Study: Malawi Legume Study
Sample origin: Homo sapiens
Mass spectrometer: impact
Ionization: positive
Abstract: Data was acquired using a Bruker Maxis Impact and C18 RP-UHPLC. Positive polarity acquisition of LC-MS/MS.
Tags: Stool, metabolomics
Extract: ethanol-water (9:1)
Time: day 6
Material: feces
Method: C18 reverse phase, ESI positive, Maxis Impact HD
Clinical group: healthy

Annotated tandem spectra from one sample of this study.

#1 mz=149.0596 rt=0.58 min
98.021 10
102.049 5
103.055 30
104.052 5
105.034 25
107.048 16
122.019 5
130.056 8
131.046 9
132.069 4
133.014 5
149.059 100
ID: Ion C9H9O2+, likely [M+H]+ of C9H8O2; structure open. Estimated probability 0.98.
Peak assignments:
103.055 = C8H7+ (loss of CH2O2)
105.034 = C7H5O+ (loss of C2H4O)
107.048 = C7H7O+ (loss of C2H2O)
149.059 = C9H9O2+ precursor

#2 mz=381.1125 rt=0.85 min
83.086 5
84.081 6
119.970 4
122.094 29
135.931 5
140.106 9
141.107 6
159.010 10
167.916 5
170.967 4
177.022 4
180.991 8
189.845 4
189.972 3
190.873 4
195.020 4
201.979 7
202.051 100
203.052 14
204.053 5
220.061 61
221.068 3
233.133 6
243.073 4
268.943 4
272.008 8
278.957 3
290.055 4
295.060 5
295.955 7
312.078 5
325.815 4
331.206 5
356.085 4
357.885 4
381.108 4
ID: Composition C12H26N2NaO6S2+; not identified further. Estimated probability 0.96.
Peak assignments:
83.086 = C6H11+
84.081 = C5H10N+
122.094 = C6H13NNa+
140.106 = C8H14NO+
159.010 = C6H7O3S+
220.061 = C6H15NNaO4S+
233.133 = C10H21N2O2S+
381.108 = C12H26N2NaO6S2+ precursor

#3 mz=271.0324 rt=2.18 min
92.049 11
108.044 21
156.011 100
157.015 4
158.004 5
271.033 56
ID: sulfamethizole, C9H10N4O2S2, [M+H]+, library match (level 2). SMILES Nc1ccc(S(=O)(=O)Nc2nnc(C)s2)cc1.
Peak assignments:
92.049 = C6H6N+ from *c1ccc(N)cc1
108.044 = C6H6NO+
156.011 = C6H6NO2S+ from *S(=O)(=O)c1ccc(N)cc1
271.033 = C9H11N4O2S2+ precursor
